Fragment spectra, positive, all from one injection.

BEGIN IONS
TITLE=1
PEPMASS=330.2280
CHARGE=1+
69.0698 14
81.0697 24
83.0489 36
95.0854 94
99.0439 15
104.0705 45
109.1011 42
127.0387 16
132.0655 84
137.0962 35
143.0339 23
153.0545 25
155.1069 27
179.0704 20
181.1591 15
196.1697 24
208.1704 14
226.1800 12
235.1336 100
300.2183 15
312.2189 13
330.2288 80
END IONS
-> The ion is C17H32NO5+. Estimated probability 0.93. RT = 7.3 min.
Peak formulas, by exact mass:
  330.2288 = precursor
  235.1336 = C14H19O3+ loss of C3H13NO2
  226.1800 = C13H24NO2+
  208.1704 = C13H22NO+
  196.1697 = C12H22NO+
  181.1591 = C12H21O+
  179.0704 = C10H11O3+
  155.1069 = C9H15O2+
  153.0545 = C8H9O3+
  143.0339 = C6H7O4+
  137.0962 = C9H13O+
  127.0387 = C6H7O3+
  109.1011 = C8H13+
  99.0439 = C5H7O2+
  95.0854 = C7H11+
  83.0489 = C5H7O+
  81.0697 = C6H9+
  69.0698 = C5H9+

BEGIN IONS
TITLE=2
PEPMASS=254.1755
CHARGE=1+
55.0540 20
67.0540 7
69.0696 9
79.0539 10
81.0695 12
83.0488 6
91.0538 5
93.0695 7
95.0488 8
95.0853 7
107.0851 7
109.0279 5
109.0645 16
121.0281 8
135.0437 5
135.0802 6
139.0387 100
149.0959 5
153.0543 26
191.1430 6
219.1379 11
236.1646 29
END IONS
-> The ion is C14H24NO3+. Estimated probability 1.00. RT = 7.3 min.
Peak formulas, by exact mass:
  236.1646 = C14H22NO2+ loss of H2O
  219.1379 = C14H19O2+ loss of H2O + NH3
  191.1430 = C13H19O+ loss of CH5NO2
  153.0543 = C8H9O3+
  149.0959 = C10H13O+
  139.0387 = C7H7O3+
  135.0802 = C9H11O+
  135.0437 = C8H7O2+
  121.0281 = C7H5O2+
  109.0645 = C7H9O+
  109.0279 = C6H5O2+
  107.0851 = C8H11+
  95.0853 = C7H11+
  95.0488 = C6H7O+
  93.0695 = C7H9+
  91.0538 = C7H7+
  83.0488 = C5H7O+
  81.0695 = C6H9+
  79.0539 = C6H7+
  69.0696 = C5H9+
  67.0540 = C5H7+
  55.0540 = C4H7+

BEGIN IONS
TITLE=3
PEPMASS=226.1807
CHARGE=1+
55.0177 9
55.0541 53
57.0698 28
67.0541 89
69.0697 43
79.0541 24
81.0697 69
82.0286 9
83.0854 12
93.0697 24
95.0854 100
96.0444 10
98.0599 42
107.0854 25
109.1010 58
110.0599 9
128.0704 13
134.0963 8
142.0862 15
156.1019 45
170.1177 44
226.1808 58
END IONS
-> The ion is C13H24NO2+. This ion alone may not settle the call. Estimated probability 0.98. RT = 7.3 min.
Peak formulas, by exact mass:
  226.1808 = precursor
  170.1177 = C9H16NO2+ loss of C4H8
  156.1019 = C8H14NO2+ loss of C5H10
  109.1010 = C8H13+
  107.0854 = C8H11+
  95.0854 = C7H11+
  93.0697 = C7H9+
  83.0854 = C6H11+
  81.0697 = C6H9+
  79.0541 = C6H7+
  69.0697 = C5H9+
  67.0541 = C5H7+
  57.0698 = C4H9+
  55.0541 = C4H7+
  55.0177 = C3H3O+

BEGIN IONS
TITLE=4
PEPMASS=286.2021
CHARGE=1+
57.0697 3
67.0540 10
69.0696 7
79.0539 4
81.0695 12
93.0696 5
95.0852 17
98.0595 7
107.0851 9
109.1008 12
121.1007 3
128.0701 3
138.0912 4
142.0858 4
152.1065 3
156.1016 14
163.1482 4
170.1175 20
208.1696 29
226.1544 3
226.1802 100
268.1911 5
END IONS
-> The ion is C15H28NO4+. Estimated probability 0.99. RT = 7.3 min.
Peak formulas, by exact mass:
  268.1911 = C15H26NO3+ loss of H2O
  226.1802 = C13H24NO2+ loss of C2H4O2
  208.1696 = C13H22NO+ loss of C2H6O3
  170.1175 = C9H16NO2+
  163.1482 = C12H19+
  156.1016 = C8H14NO2+
  109.1008 = C8H13+
  107.0851 = C8H11+
  98.0595 = C5H8NO+
  95.0852 = C7H11+
  93.0696 = C7H9+
  81.0695 = C6H9+
  79.0539 = C6H7+
  69.0696 = C5H9+
  67.0540 = C5H7+

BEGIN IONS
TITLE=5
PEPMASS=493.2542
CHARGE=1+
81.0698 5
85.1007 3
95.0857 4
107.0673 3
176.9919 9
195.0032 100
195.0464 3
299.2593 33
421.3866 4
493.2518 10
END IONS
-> Lipid LPG 15:0 (C21H43O9P, [M+Na]+); chains and positions are not fixed. Estimated probability 0.92. RT = 7.3 min.
Peak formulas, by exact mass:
  493.2518 = precursor
  195.0032 = C3H9NaO6P+
  176.9919 = C3H7NaO5P+
  81.0698 = C6H9+

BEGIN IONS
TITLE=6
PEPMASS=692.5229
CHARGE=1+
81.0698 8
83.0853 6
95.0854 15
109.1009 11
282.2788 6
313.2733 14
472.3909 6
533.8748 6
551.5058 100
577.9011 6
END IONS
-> Fragments are those of a phosphatidylethanolamine. Mass fits PE 32:0, C37H74NO8P, as [M+H]+. RT = 7.4 min.
Peak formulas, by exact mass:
  472.3909 = C27H55NO3P+
  313.2733 = C19H37O3+
  282.2788 = C18H36NO+
  109.1009 = C8H13+
  95.0854 = C7H11+
  83.0853 = C6H11+
  81.0698 = C6H9+

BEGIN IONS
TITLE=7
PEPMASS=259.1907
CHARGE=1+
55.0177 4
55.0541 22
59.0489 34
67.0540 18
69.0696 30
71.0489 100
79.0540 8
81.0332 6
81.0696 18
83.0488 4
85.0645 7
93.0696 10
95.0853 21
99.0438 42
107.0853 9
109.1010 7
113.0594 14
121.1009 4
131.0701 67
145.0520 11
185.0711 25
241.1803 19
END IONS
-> Ion C14H27O4+, likely [M+H]+ of C14H26O4; structure open. Estimated probability 0.96. RT = 7.4 min.
Peak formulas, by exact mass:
  241.1803 = C14H25O3+ loss of H2O
  131.0701 = C6H11O3+
  121.1009 = C9H13+
  113.0594 = C6H9O2+
  109.1010 = C8H13+
  107.0853 = C8H11+
  99.0438 = C5H7O2+
  95.0853 = C7H11+
  93.0696 = C7H9+
  85.0645 = C5H9O+
  83.0488 = C5H7O+
  81.0696 = C6H9+
  81.0332 = C5H5O+
  79.0540 = C6H7+
  71.0489 = C4H7O+
  69.0696 = C5H9+
  67.0540 = C5H7+
  59.0489 = C3H7O+
  55.0541 = C4H7+
  55.0177 = C3H3O+

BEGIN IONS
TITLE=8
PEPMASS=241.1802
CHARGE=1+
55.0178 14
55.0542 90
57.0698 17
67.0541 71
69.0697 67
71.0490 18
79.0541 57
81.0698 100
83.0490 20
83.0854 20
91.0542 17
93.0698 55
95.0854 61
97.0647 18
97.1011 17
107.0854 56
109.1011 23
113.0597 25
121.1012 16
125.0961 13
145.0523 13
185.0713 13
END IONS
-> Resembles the [M+H-H2O]+ spectrum of 12-Hydroxy lauric acid (O=C(O)CCCCCCCCCCCO, m/z 199.1693); the precursor differs by +C2H2O. That gives C14H25O3+. The link is tentative. Possibly an in-source product of scan 7. RT = 7.4 min.
Peak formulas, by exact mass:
  125.0961 = C8H13O+
  121.1012 = C9H13+
  113.0597 = C6H9O2+
  109.1011 = C8H13+
  107.0854 = C8H11+
  97.1011 = C7H13+
  97.0647 = C6H9O+
  95.0854 = C7H11+
  93.0698 = C7H9+
  91.0542 = C7H7+
  83.0854 = C6H11+
  83.0490 = C5H7O+
  81.0698 = C6H9+
  79.0541 = C6H7+
  71.0490 = C4H7O+
  69.0697 = C5H9+
  67.0541 = C5H7+
  57.0698 = C4H9+
  55.0542 = C4H7+
  55.0178 = C3H3O+

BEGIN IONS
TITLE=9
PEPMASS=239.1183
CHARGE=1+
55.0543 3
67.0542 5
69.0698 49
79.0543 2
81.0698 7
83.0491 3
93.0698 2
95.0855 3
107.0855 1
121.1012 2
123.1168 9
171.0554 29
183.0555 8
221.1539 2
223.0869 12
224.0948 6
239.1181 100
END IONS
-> Ion C15H15N2O+, likely [M+H]+ of C15H14N2O; structure open. Estimated probability 0.95. RT = 7.4 min.
Peak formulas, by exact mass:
  239.1181 = precursor
  224.0948 = C14H12N2O+•
  223.0869 = C14H11N2O+ loss of CH4
  183.0555 = C11H7N2O+ loss of C4H8
  171.0554 = C10H7N2O+ loss of C5H8
  95.0855 = C7H11+
  93.0698 = C7H9+
  83.0491 = C5H7O+
  81.0698 = C6H9+
  69.0698 = C5H9+
  67.0542 = C5H7+
  55.0543 = C4H7+

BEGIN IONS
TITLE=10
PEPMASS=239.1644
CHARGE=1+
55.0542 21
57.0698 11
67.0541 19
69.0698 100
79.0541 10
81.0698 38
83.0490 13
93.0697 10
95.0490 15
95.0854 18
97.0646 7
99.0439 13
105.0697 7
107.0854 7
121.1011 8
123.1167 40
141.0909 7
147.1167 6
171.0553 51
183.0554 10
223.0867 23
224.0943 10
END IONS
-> The ion is C14H23O3+. Estimated probability 1.00. RT = 7.4 min.
Peak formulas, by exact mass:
  147.1167 = C11H15+ loss of C3H8O3
  141.0909 = C8H13O2+ loss of C6H10O
  123.1167 = C9H15+
  121.1011 = C9H13+
  107.0854 = C8H11+
  105.0697 = C8H9+
  99.0439 = C5H7O2+
  97.0646 = C6H9O+
  95.0854 = C7H11+
  95.0490 = C6H7O+
  93.0697 = C7H9+
  83.0490 = C5H7O+
  81.0698 = C6H9+
  79.0541 = C6H7+
  69.0698 = C5H9+
  67.0541 = C5H7+
  57.0698 = C4H9+
  55.0542 = C4H7+

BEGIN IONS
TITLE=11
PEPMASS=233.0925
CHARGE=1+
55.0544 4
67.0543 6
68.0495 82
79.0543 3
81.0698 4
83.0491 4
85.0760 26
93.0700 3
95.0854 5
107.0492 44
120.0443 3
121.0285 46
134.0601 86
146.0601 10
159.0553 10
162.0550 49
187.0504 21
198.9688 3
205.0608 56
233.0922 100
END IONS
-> Ion C12H13N2O3+, likely [M+H]+ of C12H12N2O3; structure open. Estimated probability 1.00. RT = 7.5 min.
Chance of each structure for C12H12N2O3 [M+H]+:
  nalidixic acid, CCn1cc(C(=O)O)c(=O)c2ccc(C)nc21 (16%)
  CCN1C(=O)NC(=Cc2ccc(O)cc2)C1=O (12%)
  NC1CCN2C(=O)c3ccccc3OC(=O)C12 (in silico) (3%)
  other (69%)
Peak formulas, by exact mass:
  233.0922 = precursor
  205.0608 = C10H9N2O3+ loss of C2H4
  187.0504 = C10H7N2O2+ loss of C2H6O
  162.0550 = C9H8NO2+ loss of C3H5NO
  159.0553 = C9H7N2O+ loss of C3H6O2
  146.0601 = C9H8NO+ loss of C3H5NO2
  134.0601 = C8H8NO+ loss of C4H5NO2
  121.0285 = C7H5O2+
  107.0492 = C7H7O+
  85.0760 = C4H9N2+
  83.0491 = C5H7O+
  81.0698 = C6H9+
  79.0543 = C6H7+
  68.0495 = C4H6N+
  67.0543 = C5H7+
  55.0544 = C4H7+

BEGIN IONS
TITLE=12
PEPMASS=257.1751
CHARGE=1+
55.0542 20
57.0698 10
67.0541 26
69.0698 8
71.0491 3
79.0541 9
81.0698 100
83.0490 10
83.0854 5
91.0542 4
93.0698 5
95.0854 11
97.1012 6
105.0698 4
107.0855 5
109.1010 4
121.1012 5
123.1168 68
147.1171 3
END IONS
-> Ion C14H25O4+, likely [M+H]+ of C14H24O4; structure open. Estimated probability 0.92. RT = 7.5 min.
Peak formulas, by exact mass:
  123.1168 = C9H15+
  121.1012 = C9H13+
  107.0855 = C8H11+
  97.1012 = C7H13+
  95.0854 = C7H11+
  93.0698 = C7H9+
  83.0854 = C6H11+
  83.0490 = C5H7O+
  81.0698 = C6H9+
  79.0541 = C6H7+
  69.0698 = C5H9+
  67.0541 = C5H7+
  57.0698 = C4H9+
  55.0542 = C4H7+

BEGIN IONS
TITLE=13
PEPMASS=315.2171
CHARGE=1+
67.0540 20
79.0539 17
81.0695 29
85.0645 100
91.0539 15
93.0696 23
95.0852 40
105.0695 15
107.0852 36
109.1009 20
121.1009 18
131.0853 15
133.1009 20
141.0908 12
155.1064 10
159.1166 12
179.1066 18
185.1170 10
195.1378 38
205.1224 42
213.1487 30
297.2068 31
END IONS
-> Ion C17H31O5+, likely [M+H]+ of C17H30O5; structure open. Estimated probability 0.86. RT = 7.5 min.
Peak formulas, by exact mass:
  297.2068 = C17H29O4+ loss of H2O
  213.1487 = C12H21O3+
  195.1378 = C12H19O2+
  185.1170 = C10H17O3+
  159.1166 = C12H15+
  155.1064 = C9H15O2+
  141.0908 = C8H13O2+
  133.1009 = C10H13+
  131.0853 = C10H11+
  121.1009 = C9H13+
  109.1009 = C8H13+
  107.0852 = C8H11+
  105.0695 = C8H9+
  95.0852 = C7H11+
  93.0696 = C7H9+
  91.0539 = C7H7+
  85.0645 = C5H9O+
  81.0695 = C6H9+
  79.0539 = C6H7+
  67.0540 = C5H7+

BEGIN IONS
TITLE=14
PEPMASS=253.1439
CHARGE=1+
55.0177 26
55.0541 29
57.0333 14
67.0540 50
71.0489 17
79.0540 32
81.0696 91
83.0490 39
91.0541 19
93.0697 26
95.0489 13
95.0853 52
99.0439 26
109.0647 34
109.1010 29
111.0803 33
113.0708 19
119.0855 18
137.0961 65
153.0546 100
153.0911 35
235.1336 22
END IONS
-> The ion is C14H21O4+. Estimated probability 1.00. RT = 7.6 min.
Peak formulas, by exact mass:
  235.1336 = C14H19O3+ loss of H2O
  153.0911 = C9H13O2+
  153.0546 = C8H9O3+
  137.0961 = C9H13O+
  119.0855 = C9H11+
  111.0803 = C7H11O+
  109.1010 = C8H13+
  109.0647 = C7H9O+
  99.0439 = C5H7O2+
  95.0853 = C7H11+
  95.0489 = C6H7O+
  93.0697 = C7H9+
  91.0541 = C7H7+
  83.0490 = C5H7O+
  81.0696 = C6H9+
  79.0540 = C6H7+
  71.0489 = C4H7O+
  67.0540 = C5H7+
  57.0333 = C3H5O+
  55.0541 = C4H7+
  55.0177 = C3H3O+

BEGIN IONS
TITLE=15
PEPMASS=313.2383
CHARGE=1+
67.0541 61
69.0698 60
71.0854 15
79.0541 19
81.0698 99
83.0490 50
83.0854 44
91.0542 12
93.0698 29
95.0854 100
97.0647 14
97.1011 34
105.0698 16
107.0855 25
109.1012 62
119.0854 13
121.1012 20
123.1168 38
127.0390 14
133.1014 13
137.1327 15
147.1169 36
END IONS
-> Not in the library, but it fragments like FA 18:2 offset by +31.9898 = +O2. So [M+H]+ of C18H32O4. Reads as two more oxygens. Treat the relationship as a lead only. RT = 7.6 min.
Peak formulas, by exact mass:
  147.1169 = C11H15+
  137.1327 = C10H17+
  133.1014 = C10H13+
  127.0390 = C6H7O3+
  123.1168 = C9H15+
  121.1012 = C9H13+
  119.0854 = C9H11+
  109.1012 = C8H13+
  107.0855 = C8H11+
  105.0698 = C8H9+
  97.1011 = C7H13+
  97.0647 = C6H9O+
  95.0854 = C7H11+
  93.0698 = C7H9+
  91.0542 = C7H7+
  83.0854 = C6H11+
  83.0490 = C5H7O+
  81.0698 = C6H9+
  79.0541 = C6H7+
  71.0854 = C5H11+
  69.0698 = C5H9+
  67.0541 = C5H7+

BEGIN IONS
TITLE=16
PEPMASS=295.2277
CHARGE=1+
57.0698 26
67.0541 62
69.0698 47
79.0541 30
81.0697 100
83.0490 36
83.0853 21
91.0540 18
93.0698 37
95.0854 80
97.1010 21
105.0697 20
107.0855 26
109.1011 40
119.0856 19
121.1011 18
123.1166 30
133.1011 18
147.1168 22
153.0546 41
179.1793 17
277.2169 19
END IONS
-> The ion is C18H31O3+. Estimated probability 1.00. RT = 7.6 min.
Peak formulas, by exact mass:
  277.2169 = C18H29O2+ loss of H2O
  179.1793 = C13H23+
  153.0546 = C8H9O3+
  147.1168 = C11H15+
  133.1011 = C10H13+
  123.1166 = C9H15+
  121.1011 = C9H13+
  119.0856 = C9H11+
  109.1011 = C8H13+
  107.0855 = C8H11+
  105.0697 = C8H9+
  97.1010 = C7H13+
  95.0854 = C7H11+
  93.0698 = C7H9+
  91.0540 = C7H7+
  83.0853 = C6H11+
  83.0490 = C5H7O+
  81.0697 = C6H9+
  79.0541 = C6H7+
  69.0698 = C5H9+
  67.0541 = C5H7+
  57.0698 = C4H9+

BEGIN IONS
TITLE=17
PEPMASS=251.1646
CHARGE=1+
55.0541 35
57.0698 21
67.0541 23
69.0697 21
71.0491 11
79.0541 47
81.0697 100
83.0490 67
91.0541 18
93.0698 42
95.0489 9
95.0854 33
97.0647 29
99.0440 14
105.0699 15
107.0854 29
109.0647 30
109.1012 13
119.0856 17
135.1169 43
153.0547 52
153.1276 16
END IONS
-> Level 3: related to the [M+H-H2O]+ ion of Dihydrojasmonic Acid, CCCCCC1C(=O)CCC1CC(=O)O, with +C3H4O (+56.0262 Da). That gives C15H23O3+. Treat the relationship as a lead only. RT = 7.6 min.
Peak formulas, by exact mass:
  153.1276 = C10H17O+ loss of C5H6O2
  135.1169 = C10H15+
  119.0856 = C9H11+
  109.1012 = C8H13+
  109.0647 = C7H9O+
  107.0854 = C8H11+
  105.0699 = C8H9+
  97.0647 = C6H9O+
  95.0854 = C7H11+
  95.0489 = C6H7O+
  93.0698 = C7H9+
  91.0541 = C7H7+
  83.0490 = C5H7O+
  81.0697 = C6H9+
  79.0541 = C6H7+
  71.0491 = C4H7O+
  69.0697 = C5H9+
  67.0541 = C5H7+
  57.0698 = C4H9+
  55.0541 = C4H7+

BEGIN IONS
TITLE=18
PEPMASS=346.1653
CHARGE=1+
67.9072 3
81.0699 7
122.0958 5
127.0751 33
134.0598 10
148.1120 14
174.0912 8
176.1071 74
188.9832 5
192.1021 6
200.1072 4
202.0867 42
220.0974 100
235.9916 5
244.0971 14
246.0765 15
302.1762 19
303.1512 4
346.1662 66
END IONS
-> Best ion formula, uncertain: C19H24NO5+. Estimated probability 0.74. RT = 7.7 min.
Peak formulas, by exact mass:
  346.1662 = precursor
  246.0765 = C13H12NO4+
  244.0971 = C14H14NO3+
  220.0974 = C12H14NO3+
  202.0867 = C12H12NO2+
  200.1072 = C13H14NO+
  192.1021 = C11H14NO2+
  176.1071 = C11H14NO+
  174.0912 = C11H12NO+
  148.1120 = C10H14N+
  134.0598 = C8H8NO+
  127.0751 = C7H11O2+
  122.0958 = C8H12N+
  81.0699 = C6H9+

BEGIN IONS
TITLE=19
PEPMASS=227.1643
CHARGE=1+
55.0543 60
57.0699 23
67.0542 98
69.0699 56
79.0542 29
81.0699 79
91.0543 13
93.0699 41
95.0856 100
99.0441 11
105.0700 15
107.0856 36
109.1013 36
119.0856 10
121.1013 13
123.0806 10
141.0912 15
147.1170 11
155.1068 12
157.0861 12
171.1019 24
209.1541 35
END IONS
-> Ion C13H23O3+, likely [M+H]+ of C13H22O3; structure open. Estimated probability 0.86. RT = 7.7 min.
Peak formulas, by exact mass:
  209.1541 = C13H21O2+ loss of H2O
  171.1019 = C9H15O3+ loss of C4H8
  157.0861 = C8H13O3+ loss of C5H10
  155.1068 = C9H15O2+ loss of C4H8O
  147.1170 = C11H15+ loss of C2H8O3
  141.0912 = C8H13O2+ loss of C5H10O
  123.0806 = C8H11O+
  121.1013 = C9H13+
  119.0856 = C9H11+
  109.1013 = C8H13+
  107.0856 = C8H11+
  105.0700 = C8H9+
  99.0441 = C5H7O2+
  95.0856 = C7H11+
  93.0699 = C7H9+
  91.0543 = C7H7+
  81.0699 = C6H9+
  79.0542 = C6H7+
  69.0699 = C5H9+
  67.0542 = C5H7+
  57.0699 = C4H9+
  55.0543 = C4H7+

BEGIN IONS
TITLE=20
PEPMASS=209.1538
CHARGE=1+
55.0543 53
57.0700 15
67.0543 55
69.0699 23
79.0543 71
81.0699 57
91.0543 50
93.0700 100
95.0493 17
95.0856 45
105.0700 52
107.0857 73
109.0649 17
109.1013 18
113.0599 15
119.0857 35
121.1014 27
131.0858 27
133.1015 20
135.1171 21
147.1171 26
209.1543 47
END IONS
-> The ion is C13H21O2+. Estimated probability 1.00. Possibly an in-source product of scan 19. RT = 7.7 min.
Peak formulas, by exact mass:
  209.1543 = precursor
  147.1171 = C11H15+ loss of C2H6O2
  135.1171 = C10H15+ loss of C3H6O2
  133.1015 = C10H13+ loss of C3H8O2
  131.0858 = C10H11+ loss of C3H10O2
  121.1014 = C9H13+ loss of C4H8O2
  119.0857 = C9H11+ loss of C4H10O2
  113.0599 = C6H9O2+ loss of C7H12
  109.1013 = C8H13+
  109.0649 = C7H9O+
  107.0857 = C8H11+
  105.0700 = C8H9+
  95.0856 = C7H11+
  95.0493 = C6H7O+
  93.0700 = C7H9+
  91.0543 = C7H7+
  81.0699 = C6H9+
  79.0543 = C6H7+
  69.0699 = C5H9+
  67.0543 = C5H7+
  57.0700 = C4H9+
  55.0543 = C4H7+

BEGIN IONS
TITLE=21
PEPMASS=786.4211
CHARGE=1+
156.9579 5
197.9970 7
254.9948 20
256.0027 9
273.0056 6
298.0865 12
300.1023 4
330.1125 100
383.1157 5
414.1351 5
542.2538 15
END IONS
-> Unassigned. RT = 7.7 min

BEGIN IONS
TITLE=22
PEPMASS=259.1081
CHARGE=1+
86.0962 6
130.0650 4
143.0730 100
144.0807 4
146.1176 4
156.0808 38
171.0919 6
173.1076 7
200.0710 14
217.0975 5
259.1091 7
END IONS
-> Ion C14H15N2O3+, likely [M+H]+ of C14H14N2O3; structure open. Likely class: Carboxylic acids and derivatives. Estimated probability 0.98. RT = 7.8 min.
Chance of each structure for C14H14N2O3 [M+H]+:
  2-acetamido-3-quinolin-6-ylpropanoic acid, CC(=O)NC(Cc1ccc2ncccc2c1)C(=O)O (25%)
  2-acetamido-3-quinolin-3-ylpropanoic acid, CC(=O)NC(Cc1cnc2ccccc2c1)C(=O)O (6%)
  other (69%)
Peak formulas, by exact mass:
  259.1091 = precursor
  217.0975 = C12H13N2O2+ loss of C2H2O
  200.0710 = C12H10NO2+ loss of C2H5NO
  173.1076 = C11H13N2+ loss of C3H2O3
  171.0919 = C11H11N2+ loss of C3H4O3
  156.0808 = C11H10N+
  143.0730 = C10H9N+•

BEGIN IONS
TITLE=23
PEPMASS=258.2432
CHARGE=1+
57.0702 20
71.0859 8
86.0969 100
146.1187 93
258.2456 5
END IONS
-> Ion C15H32NO2+, likely [M+H]+ of C15H31NO2; structure open. Estimated probability 0.97. RT = 7.8 min.
Peak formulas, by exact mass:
  258.2456 = precursor
  86.0969 = C5H12N+
  71.0859 = C5H11+
  57.0702 = C4H9+

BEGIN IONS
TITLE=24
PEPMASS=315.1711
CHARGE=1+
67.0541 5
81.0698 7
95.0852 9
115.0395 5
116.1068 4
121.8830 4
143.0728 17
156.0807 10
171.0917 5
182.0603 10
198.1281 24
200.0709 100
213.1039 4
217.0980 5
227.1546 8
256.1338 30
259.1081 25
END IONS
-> Ion C18H23N2O3+, likely [M+H]+ of C18H22N2O3; structure open. Estimated probability 0.95. RT = 7.8 min.
Chance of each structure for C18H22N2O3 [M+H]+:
  CC(=O)NC(Cc1c[nH]c2c(CC=C(C)C)cccc12)C(=O)O (in silico) (6%)
  CC(=O)NC(Cc1c[nH]c2cc(CC=C(C)C)ccc12)C(=O)O (5%)
  other (89%)
Peak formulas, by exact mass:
  259.1081 = C14H15N2O3+ loss of C4H8
  256.1338 = C16H18NO2+ loss of C2H5NO
  227.1546 = C15H19N2+ loss of C3H4O3
  200.0709 = C12H10NO2+
  198.1281 = C14H16N+
  182.0603 = C12H8NO+
  171.0917 = C11H11N2+
  156.0807 = C11H10N+
  143.0728 = C10H9N+•
  116.1068 = C6H14NO+
  115.0395 = C5H7O3+
  95.0852 = C7H11+
  81.0698 = C6H9+
  67.0541 = C5H7+

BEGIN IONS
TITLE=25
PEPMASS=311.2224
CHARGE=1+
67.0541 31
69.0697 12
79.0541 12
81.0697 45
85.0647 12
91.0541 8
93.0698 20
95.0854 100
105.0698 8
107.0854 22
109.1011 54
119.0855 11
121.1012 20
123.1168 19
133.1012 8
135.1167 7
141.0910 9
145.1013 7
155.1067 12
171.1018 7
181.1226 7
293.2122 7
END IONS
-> The ion is C18H31O4+. Likely class: Fatty Acyls. Estimated probability 1.00. RT = 7.9 min.
Peak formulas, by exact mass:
  181.1226 = C11H17O2+
  171.1018 = C9H15O3+
  155.1067 = C9H15O2+
  145.1013 = C11H13+
  141.0910 = C8H13O2+
  135.1167 = C10H15+
  133.1012 = C10H13+
  123.1168 = C9H15+
  121.1012 = C9H13+
  119.0855 = C9H11+
  109.1011 = C8H13+
  107.0854 = C8H11+
  105.0698 = C8H9+
  95.0854 = C7H11+
  93.0698 = C7H9+
  91.0541 = C7H7+
  85.0647 = C5H9O+
  81.0697 = C6H9+
  79.0541 = C6H7+
  69.0697 = C5H9+
  67.0541 = C5H7+

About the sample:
Sample origin: Streptomyces coelicolor
Instrument: Orbitrap ID-X
Study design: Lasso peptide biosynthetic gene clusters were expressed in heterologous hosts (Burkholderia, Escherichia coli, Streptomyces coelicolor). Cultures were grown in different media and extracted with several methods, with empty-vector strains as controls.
Extract: ethyl acetate
Method: Orbitrap ID-X LC-MS/MS
Title: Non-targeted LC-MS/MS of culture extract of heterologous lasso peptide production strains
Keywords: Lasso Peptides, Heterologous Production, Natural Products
